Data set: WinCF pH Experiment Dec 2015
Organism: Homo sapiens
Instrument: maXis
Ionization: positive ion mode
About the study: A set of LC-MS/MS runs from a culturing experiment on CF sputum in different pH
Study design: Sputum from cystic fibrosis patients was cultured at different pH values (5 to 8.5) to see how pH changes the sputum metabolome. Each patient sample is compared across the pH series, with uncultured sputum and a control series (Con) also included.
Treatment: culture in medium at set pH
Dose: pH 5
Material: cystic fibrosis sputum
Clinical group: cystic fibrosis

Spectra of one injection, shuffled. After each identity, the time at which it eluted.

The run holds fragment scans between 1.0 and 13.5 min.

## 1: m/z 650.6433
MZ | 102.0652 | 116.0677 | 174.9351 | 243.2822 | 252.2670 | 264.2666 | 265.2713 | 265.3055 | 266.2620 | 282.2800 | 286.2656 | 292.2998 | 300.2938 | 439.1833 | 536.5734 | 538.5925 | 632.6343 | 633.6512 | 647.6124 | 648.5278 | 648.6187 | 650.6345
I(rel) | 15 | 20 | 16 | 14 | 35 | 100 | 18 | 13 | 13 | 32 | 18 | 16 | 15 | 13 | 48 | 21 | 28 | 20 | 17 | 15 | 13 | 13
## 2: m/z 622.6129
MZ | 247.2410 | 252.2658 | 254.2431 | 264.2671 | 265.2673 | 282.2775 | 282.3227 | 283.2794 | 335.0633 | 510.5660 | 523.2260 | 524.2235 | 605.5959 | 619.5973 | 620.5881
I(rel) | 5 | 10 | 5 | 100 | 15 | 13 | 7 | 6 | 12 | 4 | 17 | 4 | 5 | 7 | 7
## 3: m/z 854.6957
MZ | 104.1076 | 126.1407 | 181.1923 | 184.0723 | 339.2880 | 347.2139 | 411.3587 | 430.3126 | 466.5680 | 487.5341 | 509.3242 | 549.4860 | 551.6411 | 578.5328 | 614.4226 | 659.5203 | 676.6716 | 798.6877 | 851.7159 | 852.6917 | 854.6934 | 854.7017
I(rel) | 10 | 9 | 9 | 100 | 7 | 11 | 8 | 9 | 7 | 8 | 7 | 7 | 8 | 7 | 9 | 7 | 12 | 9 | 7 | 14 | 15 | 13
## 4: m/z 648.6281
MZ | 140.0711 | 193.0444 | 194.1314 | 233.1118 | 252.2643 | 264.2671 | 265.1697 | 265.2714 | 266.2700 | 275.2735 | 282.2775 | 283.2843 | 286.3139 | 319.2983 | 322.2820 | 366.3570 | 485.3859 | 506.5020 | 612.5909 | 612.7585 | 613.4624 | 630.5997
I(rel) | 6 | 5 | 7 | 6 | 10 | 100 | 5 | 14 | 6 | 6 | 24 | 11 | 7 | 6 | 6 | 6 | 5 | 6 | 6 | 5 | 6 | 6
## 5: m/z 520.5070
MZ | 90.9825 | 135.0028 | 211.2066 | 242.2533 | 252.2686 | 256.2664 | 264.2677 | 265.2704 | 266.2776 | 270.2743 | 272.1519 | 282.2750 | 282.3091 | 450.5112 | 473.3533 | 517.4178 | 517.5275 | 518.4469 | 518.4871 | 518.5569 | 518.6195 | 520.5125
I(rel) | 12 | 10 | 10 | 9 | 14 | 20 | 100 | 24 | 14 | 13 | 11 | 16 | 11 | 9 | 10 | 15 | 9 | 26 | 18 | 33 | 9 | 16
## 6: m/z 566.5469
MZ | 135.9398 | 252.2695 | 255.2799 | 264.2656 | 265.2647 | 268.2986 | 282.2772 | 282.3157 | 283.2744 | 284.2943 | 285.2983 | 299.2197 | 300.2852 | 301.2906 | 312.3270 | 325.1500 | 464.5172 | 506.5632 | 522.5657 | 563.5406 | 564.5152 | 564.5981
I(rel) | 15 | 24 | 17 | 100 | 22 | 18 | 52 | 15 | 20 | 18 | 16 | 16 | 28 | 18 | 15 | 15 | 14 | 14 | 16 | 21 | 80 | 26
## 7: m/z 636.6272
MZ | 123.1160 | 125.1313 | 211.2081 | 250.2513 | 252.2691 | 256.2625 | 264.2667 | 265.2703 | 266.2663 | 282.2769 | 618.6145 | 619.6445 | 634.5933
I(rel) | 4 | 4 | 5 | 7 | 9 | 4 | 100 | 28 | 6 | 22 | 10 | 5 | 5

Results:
1 (650.6433): Head-group and chain ions give ceramide: Cer 18:1;O2/24:0, C42H83NO3, [M+H]+. RT 11.66 min.
Annotated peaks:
- 252.2670 C17H34N+
- 264.2666 C18H34N+
- 282.2800 C18H36NO+
- 286.2656 C21H34+•
- 292.2998 C20H38N+
- 536.5734 C36H74NO+ loss of C6H10O2
- 538.5925 C36H76NO+ loss of C6H8O2
- 632.6343 C42H82NO2+ loss of H2O
- 650.6345 C42H84NO3+ (precursor)
2 (622.6129): Cer 18:1;O2/22:0, C40H79NO3, [M+H]+; ceramide by its class-specific fragments. RT 10.76 min.
Annotated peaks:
- 247.2410 C18H31+
- 252.2658 C17H34N+
- 264.2671 C18H34N+
- 282.2775 C18H36NO+
3 (854.6957): ether phosphatidylcholine; PC O-42:3; C50H96NO7P; [M+H]+. RT 10.93 min.
Annotated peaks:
- 104.1076 C5H14NO+
- 339.2880 C21H39O3+
- 411.3587 C29H47O+
- 549.4860 C35H65O4+
- 676.6716 C48H86N+ loss of C2H11O7P
- 854.7017 C50H97NO7P+ (precursor)
4 (648.6281): Level 3: Cer 18:1;O2/24:1 | C42H81NO3 | [M+H]+. RT 9.69 min.
Annotated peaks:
- 140.0711 C7H10NO2+
- 264.2671 C18H34N+
- 275.2735 C20H35+
- 282.2775 C18H36NO+
- 319.2983 C22H39O+
5 (520.5070): Cer 18:1;O2/16:0, C34H67NO3, [M+H-H2O]+; ceramide by its class-specific fragments. RT 11.52 min.
Annotated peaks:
- 252.2686 C17H34N+
- 264.2677 C18H34N+
- 520.5125 C34H66NO2+ (precursor)
6 (566.5469): Fragments are those of a ceramide. Mass fits Cer 18:1;O2/18:0, C36H71NO3, as [M+H]+. Double-bond positions are not determined. RT 12.70 min.
Annotated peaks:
- 268.2986 C18H38N+
- 282.2772 C18H36NO+
- 282.3157 C19H40N+
- 284.2943 C18H38NO+
- 312.3270 C20H42NO+
- 464.5172 C32H66N+ loss of C4H6O3
7 (636.6272): Cer 18:1;O2/23:0, C41H81NO3, [M+H]+; ceramide by its class-specific fragments. RT 12.80 min.
Annotated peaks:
- 123.1160 C9H15+
- 125.1313 C9H17+
- 250.2513 C17H32N+
- 252.2691 C17H34N+
- 256.2625 C16H34NO+
- 264.2667 C18H34N+
- 282.2769 C18H36NO+
- 618.6145 C41H80NO2+ loss of H2O
